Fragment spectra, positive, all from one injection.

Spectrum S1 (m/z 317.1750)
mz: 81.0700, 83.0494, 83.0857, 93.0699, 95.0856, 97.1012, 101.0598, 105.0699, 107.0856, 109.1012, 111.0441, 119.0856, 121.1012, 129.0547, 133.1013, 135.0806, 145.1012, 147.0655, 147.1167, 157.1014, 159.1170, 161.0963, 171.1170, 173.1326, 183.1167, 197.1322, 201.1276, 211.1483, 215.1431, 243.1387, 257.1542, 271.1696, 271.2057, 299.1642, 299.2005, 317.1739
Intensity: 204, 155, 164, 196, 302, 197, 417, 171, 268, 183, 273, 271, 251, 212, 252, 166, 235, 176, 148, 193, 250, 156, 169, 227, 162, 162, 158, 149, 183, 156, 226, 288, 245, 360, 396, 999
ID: Composition C19H25O4+; not identified further. May be an in-source fragment. (p = 0.98). Eluted at 9.4 min.
Fragment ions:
81.0700: C6H9+
83.0494: C5H7O+
83.0857: C6H11+
93.0699: C7H9+
95.0856: C7H11+
97.1012: C7H13+
101.0598: C5H9O2+
105.0699: C8H9+
107.0856: C8H11+
109.1012: C8H13+
111.0441: C6H7O2+
119.0856: C9H11+
121.1012: C9H13+
129.0547: C6H9O3+
133.1013: C10H13+
135.0806: C9H11O+
145.1012: C11H13+
147.0655: C6H11O4+
147.1167: C11H15+
157.1014: C12H13+
159.1170: C12H15+
161.0963: C11H13O+
171.1170: C13H15+
173.1326: C13H17+
183.1167: C14H15+
197.1322: C15H17+
201.1276: C14H17O+
211.1483: C16H19+
215.1431: C15H19O+
243.1387: C16H19O2+
257.1542: C17H21O2+
271.1696: C18H23O2+
299.1642: C19H23O3+
317.1739: precursor

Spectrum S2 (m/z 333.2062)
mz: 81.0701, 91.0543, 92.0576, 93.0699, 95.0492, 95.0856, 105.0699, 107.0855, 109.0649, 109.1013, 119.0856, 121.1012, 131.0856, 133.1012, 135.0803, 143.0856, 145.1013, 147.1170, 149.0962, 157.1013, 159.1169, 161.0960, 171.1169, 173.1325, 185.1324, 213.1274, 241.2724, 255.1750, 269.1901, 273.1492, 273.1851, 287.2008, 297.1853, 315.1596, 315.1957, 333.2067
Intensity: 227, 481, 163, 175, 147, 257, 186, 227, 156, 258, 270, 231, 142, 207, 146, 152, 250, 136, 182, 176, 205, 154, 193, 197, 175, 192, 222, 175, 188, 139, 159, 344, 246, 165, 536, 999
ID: Composition C20H29O4+; not identified further. (p = 1.00). Eluted at 9.5 min.
Fragment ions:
81.0701: C6H9+
91.0543: C7H7+
93.0699: C7H9+
95.0492: C6H7O+
95.0856: C7H11+
105.0699: C8H9+
107.0855: C8H11+
109.0649: C7H9O+
109.1013: C8H13+
119.0856: C9H11+
121.1012: C9H13+
131.0856: C10H11+
133.1012: C10H13+
135.0803: C9H11O+
143.0856: C11H11+
145.1013: C11H13+
147.1170: C11H15+
149.0962: C10H13O+
157.1013: C12H13+
159.1169: C12H15+
161.0960: C11H13O+
171.1169: C13H15+
173.1325: C13H17+
185.1324: C14H17+
213.1274: C15H17O+
255.1750: C18H23O+
269.1901: C19H25O+
273.1492: C17H21O3+
273.1851: C18H25O2+
287.2008: C19H27O2+
297.1853: C20H25O2+
315.1957: C20H27O3+
333.2067: precursor

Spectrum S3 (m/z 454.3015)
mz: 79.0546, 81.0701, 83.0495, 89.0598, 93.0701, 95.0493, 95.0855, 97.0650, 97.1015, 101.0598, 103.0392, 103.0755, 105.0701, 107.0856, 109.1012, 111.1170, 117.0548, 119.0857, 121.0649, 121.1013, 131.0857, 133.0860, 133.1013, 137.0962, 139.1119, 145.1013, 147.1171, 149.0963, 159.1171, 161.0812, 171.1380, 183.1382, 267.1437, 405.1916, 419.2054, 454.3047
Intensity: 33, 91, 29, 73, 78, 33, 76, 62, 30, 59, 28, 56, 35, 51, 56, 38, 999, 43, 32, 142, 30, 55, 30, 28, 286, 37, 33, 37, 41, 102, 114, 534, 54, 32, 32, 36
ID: Ion C21H44NO9+, likely [M+NH4]+ of C21H40O9; structure open. (p = 0.95). Eluted at 9.5 min.
Fragment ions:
81.0701: C6H9+
89.0598: C4H9O2+
93.0701: C7H9+
95.0855: C7H11+
97.0650: C6H9O+
101.0598: C5H9O2+
103.0755: C5H11O2+
107.0856: C8H11+
109.1012: C8H13+
117.0548: C5H9O3+
119.0857: C9H11+
121.1013: C9H13+
133.0860: C6H13O3+
139.1119: C9H15O+
159.1171: C12H15+
161.0812: C7H13O4+
171.1380: C10H19O2+
183.1382: C11H19O2+
267.1437: C11H23O7+
454.3047: precursor
Ranked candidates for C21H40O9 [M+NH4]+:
COC(=O)CCCCCCCCOCCOCCOCCOCCOCC(=O)OC (in silico) (0.15)
not listed (0.85)

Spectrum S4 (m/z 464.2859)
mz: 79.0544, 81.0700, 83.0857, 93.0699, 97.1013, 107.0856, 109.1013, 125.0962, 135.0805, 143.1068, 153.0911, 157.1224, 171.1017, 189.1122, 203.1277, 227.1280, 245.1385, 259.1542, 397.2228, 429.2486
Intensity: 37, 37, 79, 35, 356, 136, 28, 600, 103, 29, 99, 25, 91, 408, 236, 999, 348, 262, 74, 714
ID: Ion C22H42NO9+, likely [M+NH4]+ of C22H38O9; structure open. (p = 1.00). Eluted at 9.4 min.
Fragment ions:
83.0857: C6H11+
97.1013: C7H13+
107.0856: C8H11+
125.0962: C8H13O+
135.0805: C9H11O+
153.0911: C9H13O2+
171.1017: C9H15O3+
189.1122: C9H17O4+
203.1277: C10H19O4+
227.1280: C12H19O4+
245.1385: C12H21O5+
259.1542: C13H23O5+
397.2228: C21H33O7+
429.2486: C22H37O8+
Ranked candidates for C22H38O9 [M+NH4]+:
COC(=O)CCCCCCCC(=O)OCC(O)COC(=O)CCCCCCCC(=O)O (in silico) (0.05)
COC(=O)CCCCCCCC(=O)OC(CO)COC(=O)CCCCCCCC(=O)O (in silico) (0.04)
COC(=O)CCCCCCCC(=O)OCC(CO)OC(=O)CCCCCCCC(=O)O (in silico) (0.04)
not listed (0.87)

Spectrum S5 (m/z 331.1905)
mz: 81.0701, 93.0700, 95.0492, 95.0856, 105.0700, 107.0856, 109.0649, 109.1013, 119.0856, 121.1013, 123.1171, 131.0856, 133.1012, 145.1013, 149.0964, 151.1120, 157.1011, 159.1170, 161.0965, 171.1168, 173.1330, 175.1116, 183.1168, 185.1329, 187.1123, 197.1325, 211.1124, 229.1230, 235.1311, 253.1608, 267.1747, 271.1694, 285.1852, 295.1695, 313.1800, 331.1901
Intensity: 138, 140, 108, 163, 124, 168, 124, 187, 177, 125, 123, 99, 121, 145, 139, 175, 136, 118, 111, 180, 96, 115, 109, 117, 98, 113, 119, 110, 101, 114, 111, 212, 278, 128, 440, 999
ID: Level 3: related to the [M+H]+ ion of 3,8,12,16-tetramethyl-7,18-dioxatricyclo[13.3.0.06,8]octadeca-2,11,15-trien-17-one, CC1=CCCC2(C)OC2CCC(C)=CC2OC(=O)C(C)=C2CC1, with +O -H2 (+13.9793 Da). 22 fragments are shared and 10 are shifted. That gives C20H26O4 ([M+H]+). The formula is firmer than the structure. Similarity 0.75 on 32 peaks. Eluted at 9.5 min.
Fragment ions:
81.0701: C6H9+
93.0700: C7H9+
95.0492: C6H7O+
95.0856: C7H11+
105.0700: C8H9+
107.0856: C8H11+
109.0649: C7H9O+
109.1013: C8H13+
119.0856: C9H11+
121.1013: C9H13+
131.0856: C10H11+
133.1012: C10H13+
145.1013: C11H13+
149.0964: C10H13O+
151.1120: C10H15O+
157.1011: C12H13+
159.1170: C12H15+
161.0965: C11H13O+
171.1168: C13H15+
173.1330: C13H17+
175.1116: C12H15O+
183.1168: C14H15+
185.1329: C14H17+
187.1123: C13H15O+
197.1325: C15H17+
211.1124: C15H15O+
267.1747: C19H23O+
271.1694: C18H23O2+
285.1852: C19H25O2+
295.1695: C20H23O2+
313.1800: C20H25O3+
331.1901: precursor

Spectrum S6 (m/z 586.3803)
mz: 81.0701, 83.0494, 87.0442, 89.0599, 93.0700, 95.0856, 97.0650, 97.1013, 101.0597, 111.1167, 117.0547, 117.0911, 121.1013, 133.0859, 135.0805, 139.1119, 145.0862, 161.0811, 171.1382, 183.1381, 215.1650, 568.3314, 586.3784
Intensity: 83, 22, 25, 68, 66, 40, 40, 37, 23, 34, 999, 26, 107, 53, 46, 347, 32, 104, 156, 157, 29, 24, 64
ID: Ion C27H56NO12+, likely [M+NH4]+ of C27H52O12; structure open. (p = 0.99). Eluted at 9.4 min.
Fragment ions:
81.0701: C6H9+
89.0599: C4H9O2+
93.0700: C7H9+
97.0650: C6H9O+
117.0547: C5H9O3+
121.1013: C9H13+
133.0859: C6H13O3+
135.0805: C9H11O+
139.1119: C9H15O+
161.0811: C7H13O4+
171.1382: C10H19O2+
183.1381: C11H19O2+
586.3784: precursor

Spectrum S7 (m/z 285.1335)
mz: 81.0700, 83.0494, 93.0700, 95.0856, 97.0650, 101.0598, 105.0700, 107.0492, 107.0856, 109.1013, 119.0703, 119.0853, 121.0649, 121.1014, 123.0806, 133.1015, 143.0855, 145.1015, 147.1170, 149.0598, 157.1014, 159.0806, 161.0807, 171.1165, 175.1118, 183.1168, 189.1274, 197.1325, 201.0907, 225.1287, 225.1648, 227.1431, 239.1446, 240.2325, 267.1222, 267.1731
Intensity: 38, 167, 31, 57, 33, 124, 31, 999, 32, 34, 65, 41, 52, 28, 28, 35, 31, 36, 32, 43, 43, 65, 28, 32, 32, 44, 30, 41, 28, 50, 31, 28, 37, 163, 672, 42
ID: Composition C14H21O6+; not identified further. (p = 1.00). Eluted at 9.4 min.
Fragment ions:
83.0494: C5H7O+
95.0856: C7H11+
101.0598: C5H9O2+
107.0492: C7H7O+
119.0703: C5H11O3+
119.0853: C9H11+
121.0649: C8H9O+
149.0598: C9H9O2+
157.1014: C12H13+
159.0806: C11H11O+
267.1222: C14H19O5+

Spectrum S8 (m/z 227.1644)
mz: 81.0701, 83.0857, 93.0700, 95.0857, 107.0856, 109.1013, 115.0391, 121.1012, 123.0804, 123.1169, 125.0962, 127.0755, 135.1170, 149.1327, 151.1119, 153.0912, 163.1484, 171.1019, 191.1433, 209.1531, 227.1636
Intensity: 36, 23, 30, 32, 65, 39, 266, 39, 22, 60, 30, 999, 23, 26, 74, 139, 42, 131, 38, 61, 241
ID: Composition C13H23O3+; not identified further. (p = 1.00). Eluted at 9.4 min.
Fragment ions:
107.0856: C8H11+
115.0391: C5H7O3+
123.1169: C9H15+
127.0755: C7H11O2+
151.1119: C10H15O+
153.0912: C9H13O2+
163.1484: C12H19+
171.1019: C9H15O3+
209.1531: C13H21O2+
227.1636: precursor

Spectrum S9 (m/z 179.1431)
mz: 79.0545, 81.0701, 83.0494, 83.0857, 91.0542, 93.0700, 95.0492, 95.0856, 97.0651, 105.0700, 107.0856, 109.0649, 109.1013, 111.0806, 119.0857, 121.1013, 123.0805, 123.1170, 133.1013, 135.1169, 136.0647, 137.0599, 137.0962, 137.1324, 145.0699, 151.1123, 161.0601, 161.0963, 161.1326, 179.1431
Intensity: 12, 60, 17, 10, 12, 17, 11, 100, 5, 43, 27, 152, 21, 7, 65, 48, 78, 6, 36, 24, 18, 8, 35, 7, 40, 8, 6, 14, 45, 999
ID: Composition C12H19O+; not identified further. (p = 1.00). Eluted at 9.4 min.
Fragment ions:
79.0545: C6H7+
81.0701: C6H9+
83.0494: C5H7O+
83.0857: C6H11+
91.0542: C7H7+
93.0700: C7H9+
95.0492: C6H7O+
95.0856: C7H11+
105.0700: C8H9+
107.0856: C8H11+
109.0649: C7H9O+
109.1013: C8H13+
111.0806: C7H11O+
119.0857: C9H11+
121.1013: C9H13+
123.0805: C8H11O+
133.1013: C10H13+
135.1169: C10H15+
137.0962: C9H13O+
137.1324: C10H17+
151.1123: C10H15O+
161.1326: C12H17+
179.1431: precursor

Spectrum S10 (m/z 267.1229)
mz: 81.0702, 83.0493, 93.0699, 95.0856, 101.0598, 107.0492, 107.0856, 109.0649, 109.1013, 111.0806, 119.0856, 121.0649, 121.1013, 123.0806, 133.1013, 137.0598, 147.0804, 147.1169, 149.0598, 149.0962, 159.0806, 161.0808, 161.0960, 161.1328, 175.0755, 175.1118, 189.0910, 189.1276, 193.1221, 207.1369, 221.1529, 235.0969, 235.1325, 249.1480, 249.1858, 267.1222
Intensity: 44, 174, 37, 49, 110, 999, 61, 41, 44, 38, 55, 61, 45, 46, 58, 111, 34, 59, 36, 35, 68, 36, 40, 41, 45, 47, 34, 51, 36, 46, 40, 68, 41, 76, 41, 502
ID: Composition C14H19O5+; not identified further. (p = 0.99). Eluted at 9.3 min.
Fragment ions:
81.0702: C6H9+
83.0493: C5H7O+
95.0856: C7H11+
101.0598: C5H9O2+
107.0492: C7H7O+
107.0856: C8H11+
109.0649: C7H9O+
109.1013: C8H13+
119.0856: C9H11+
121.0649: C8H9O+
121.1013: C9H13+
123.0806: C8H11O+
133.1013: C10H13+
137.0598: C8H9O2+
147.1169: C11H15+
159.0806: C11H11O+
161.1328: C12H17+
175.0755: C11H11O2+
175.1118: C12H15O+
189.1276: C13H17O+
235.0969: C13H15O4+
267.1222: precursor

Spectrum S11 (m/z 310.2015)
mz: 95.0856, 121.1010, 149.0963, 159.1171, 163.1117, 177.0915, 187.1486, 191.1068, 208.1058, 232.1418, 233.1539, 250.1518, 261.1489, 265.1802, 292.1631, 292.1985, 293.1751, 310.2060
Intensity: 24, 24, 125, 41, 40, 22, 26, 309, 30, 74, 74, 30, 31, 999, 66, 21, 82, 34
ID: Composition C17H28NO4+; not identified further. (p = 0.97). Eluted at 9.5 min.
Fragment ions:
149.0963: C10H13O+
159.1171: C12H15+
191.1068: C12H15O2+
233.1539: C15H21O2+
265.1802: C16H25O3+
293.1751: C17H25O4+

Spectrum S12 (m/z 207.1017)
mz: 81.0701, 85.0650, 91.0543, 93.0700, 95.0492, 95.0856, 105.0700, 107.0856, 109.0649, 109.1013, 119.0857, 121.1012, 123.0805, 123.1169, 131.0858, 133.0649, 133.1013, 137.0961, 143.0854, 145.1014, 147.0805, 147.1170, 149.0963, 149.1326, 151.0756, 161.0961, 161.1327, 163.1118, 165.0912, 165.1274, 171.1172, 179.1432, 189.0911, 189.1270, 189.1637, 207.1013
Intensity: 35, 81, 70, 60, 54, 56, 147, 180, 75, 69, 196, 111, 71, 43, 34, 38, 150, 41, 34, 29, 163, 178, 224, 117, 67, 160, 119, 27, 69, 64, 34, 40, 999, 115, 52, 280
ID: Composition C12H15O3+; not identified further. (p = 1.00). Eluted at 9.4 min.
Fragment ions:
85.0650: C5H9O+
91.0543: C7H7+
93.0700: C7H9+
95.0492: C6H7O+
95.0856: C7H11+
105.0700: C8H9+
107.0856: C8H11+
109.0649: C7H9O+
109.1013: C8H13+
119.0857: C9H11+
121.1012: C9H13+
123.0805: C8H11O+
123.1169: C9H15+
133.1013: C10H13+
137.0961: C9H13O+
147.0805: C10H11O+
149.0963: C10H13O+
151.0756: C9H11O2+
161.0961: C11H13O+
165.0912: C10H13O2+
189.0911: C12H13O2+
207.1013: precursor

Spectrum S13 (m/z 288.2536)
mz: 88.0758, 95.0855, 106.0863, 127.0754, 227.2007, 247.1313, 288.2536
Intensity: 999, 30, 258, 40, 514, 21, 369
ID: C16H33NO3, seen as [M+H]+. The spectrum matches Lauryl diethanolamide, CCCCCCCCCCCC(=O)N(CCO)CCO (MSI level 2). Chain isomers are possible. (Lipids and lipid-like molecules > Fatty Acyls). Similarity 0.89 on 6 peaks. Eluted at 9.4 min.
Fragment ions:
88.0758: C4H10NO+
95.0855: C7H11+
106.0863: C4H12NO2+
227.2007: C14H27O2+
288.2536: precursor

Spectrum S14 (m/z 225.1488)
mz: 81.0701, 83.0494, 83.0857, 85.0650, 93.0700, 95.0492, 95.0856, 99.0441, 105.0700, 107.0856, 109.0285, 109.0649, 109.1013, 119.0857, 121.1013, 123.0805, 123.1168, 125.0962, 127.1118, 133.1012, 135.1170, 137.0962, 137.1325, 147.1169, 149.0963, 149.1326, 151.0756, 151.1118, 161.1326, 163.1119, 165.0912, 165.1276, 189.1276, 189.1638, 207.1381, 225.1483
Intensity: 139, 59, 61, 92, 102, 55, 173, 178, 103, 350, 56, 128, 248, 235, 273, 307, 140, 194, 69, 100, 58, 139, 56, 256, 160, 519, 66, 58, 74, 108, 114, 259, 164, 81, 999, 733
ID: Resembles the [M+H-H2O]+ spectrum of 5-(6-Methyl-6-hydroxyheptyl)furan-2(5H)-one (CC(C)(O)CCCCCC1C=CC(=O)O1, m/z 195.1380); the precursor differs by +CH2O. (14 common, 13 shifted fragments) Ion formula C13H21O3+. The link is tentative. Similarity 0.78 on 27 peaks. Eluted at 9.5 min.
Fragment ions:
81.0701: C6H9+
83.0494: C5H7O+
83.0857: C6H11+
85.0650: C5H9O+
93.0700: C7H9+
95.0492: C6H7O+
95.0856: C7H11+
99.0441: C5H7O2+
105.0700: C8H9+
107.0856: C8H11+
109.0649: C7H9O+
109.1013: C8H13+
119.0857: C9H11+
121.1013: C9H13+
123.0805: C8H11O+
123.1168: C9H15+
125.0962: C8H13O+
127.1118: C8H15O+
133.1012: C10H13+
135.1170: C10H15+
137.0962: C9H13O+
147.1169: C11H15+
149.0963: C10H13O+
149.1326: C11H17+
151.0756: C9H11O2+
151.1118: C10H15O+
163.1119: C11H15O+
165.0912: C10H13O2+
165.1276: C11H17O+
189.1276: C13H17O+
207.1381: C13H19O2+
225.1483: precursor

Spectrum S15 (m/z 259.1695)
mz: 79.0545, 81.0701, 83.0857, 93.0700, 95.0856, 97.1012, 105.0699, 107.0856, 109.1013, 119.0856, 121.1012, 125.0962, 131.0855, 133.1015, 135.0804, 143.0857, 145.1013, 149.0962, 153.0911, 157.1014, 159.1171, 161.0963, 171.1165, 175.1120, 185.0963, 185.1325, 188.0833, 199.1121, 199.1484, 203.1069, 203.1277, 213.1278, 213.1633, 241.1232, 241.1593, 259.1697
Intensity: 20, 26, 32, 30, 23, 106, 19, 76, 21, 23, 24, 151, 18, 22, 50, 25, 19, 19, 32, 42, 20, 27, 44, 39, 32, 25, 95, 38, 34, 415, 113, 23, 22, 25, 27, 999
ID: Composition C17H23O2+; not identified further. (p = 1.00). Eluted at 9.4 min.
Fragment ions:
79.0545: C6H7+
81.0701: C6H9+
83.0857: C6H11+
93.0700: C7H9+
95.0856: C7H11+
97.1012: C7H13+
105.0699: C8H9+
107.0856: C8H11+
109.1013: C8H13+
119.0856: C9H11+
121.1012: C9H13+
125.0962: C8H13O+
131.0855: C10H11+
133.1015: C10H13+
135.0804: C9H11O+
143.0857: C11H11+
145.1013: C11H13+
149.0962: C10H13O+
153.0911: C9H13O2+
157.1014: C12H13+
159.1171: C12H15+
161.0963: C11H13O+
171.1165: C13H15+
175.1120: C12H15O+
185.0963: C13H13O+
185.1325: C14H17+
188.0833: C12H12O2+•
199.1121: C14H15O+
199.1484: C15H19+
203.1069: C13H15O2+
213.1278: C15H17O+
213.1633: C16H21+
241.1593: C17H21O+
259.1697: precursor

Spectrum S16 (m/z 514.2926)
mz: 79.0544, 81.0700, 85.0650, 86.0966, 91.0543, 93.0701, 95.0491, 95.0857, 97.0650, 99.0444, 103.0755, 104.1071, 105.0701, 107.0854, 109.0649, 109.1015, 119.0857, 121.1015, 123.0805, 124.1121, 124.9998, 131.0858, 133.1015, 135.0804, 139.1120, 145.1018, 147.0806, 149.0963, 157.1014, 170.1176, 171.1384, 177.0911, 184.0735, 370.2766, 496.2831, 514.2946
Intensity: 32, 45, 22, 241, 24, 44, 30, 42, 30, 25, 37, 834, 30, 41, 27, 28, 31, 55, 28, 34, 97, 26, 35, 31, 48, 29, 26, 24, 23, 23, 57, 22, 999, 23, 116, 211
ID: Level 3: LPC 18:5 | C26H44NO7P | [M+H]+. Eluted at 9.4 min.
Fragment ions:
81.0700: C6H9+
86.0966: C5H12N+
93.0701: C7H9+
95.0857: C7H11+
104.1071: C5H14NO+
107.0854: C8H11+
121.1015: C9H13+
124.9998: C2H6O4P+
139.1120: C9H15O+
171.1384: C10H19O2+
184.0735: C5H15NO4P+
496.2831: C26H43NO6P+
514.2946: precursor

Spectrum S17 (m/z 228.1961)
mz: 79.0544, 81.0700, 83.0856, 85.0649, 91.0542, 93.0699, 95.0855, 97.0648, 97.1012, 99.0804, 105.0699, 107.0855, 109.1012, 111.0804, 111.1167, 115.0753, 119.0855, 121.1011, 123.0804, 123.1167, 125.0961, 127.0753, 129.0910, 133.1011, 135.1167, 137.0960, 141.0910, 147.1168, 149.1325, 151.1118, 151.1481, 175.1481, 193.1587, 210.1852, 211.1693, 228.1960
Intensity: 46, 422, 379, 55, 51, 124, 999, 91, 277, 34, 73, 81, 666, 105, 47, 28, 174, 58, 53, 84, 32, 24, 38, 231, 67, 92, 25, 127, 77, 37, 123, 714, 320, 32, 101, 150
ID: Composition C13H26NO2+; not identified further. Class: Fatty Acyls. (p = 1.00). Eluted at 9.4 min.
Fragment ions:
79.0544: C6H7+
81.0700: C6H9+
83.0856: C6H11+
85.0649: C5H9O+
91.0542: C7H7+
93.0699: C7H9+
95.0855: C7H11+
97.0648: C6H9O+
97.1012: C7H13+
105.0699: C8H9+
107.0855: C8H11+
109.1012: C8H13+
111.0804: C7H11O+
111.1167: C8H15+
119.0855: C9H11+
121.1011: C9H13+
123.0804: C8H11O+
123.1167: C9H15+
133.1011: C10H13+
135.1167: C10H15+
147.1168: C11H15+
149.1325: C11H17+
151.1481: C11H19+
175.1481: C13H19+
193.1587: C13H21O+
211.1693: C13H23O2+
228.1960: precursor

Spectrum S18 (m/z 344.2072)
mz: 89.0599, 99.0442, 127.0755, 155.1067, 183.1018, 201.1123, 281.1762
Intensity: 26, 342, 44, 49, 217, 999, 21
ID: Composition C17H30NO6+; not identified further. (p = 0.95). Eluted at 9.4 min.
Fragment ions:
99.0442: C5H7O2+
127.0755: C7H11O2+
155.1067: C9H15O2+
183.1018: C10H15O3+
201.1123: C10H17O4+

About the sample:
Source given for the study: environmental samples
Acquired on: Q Exactive
Study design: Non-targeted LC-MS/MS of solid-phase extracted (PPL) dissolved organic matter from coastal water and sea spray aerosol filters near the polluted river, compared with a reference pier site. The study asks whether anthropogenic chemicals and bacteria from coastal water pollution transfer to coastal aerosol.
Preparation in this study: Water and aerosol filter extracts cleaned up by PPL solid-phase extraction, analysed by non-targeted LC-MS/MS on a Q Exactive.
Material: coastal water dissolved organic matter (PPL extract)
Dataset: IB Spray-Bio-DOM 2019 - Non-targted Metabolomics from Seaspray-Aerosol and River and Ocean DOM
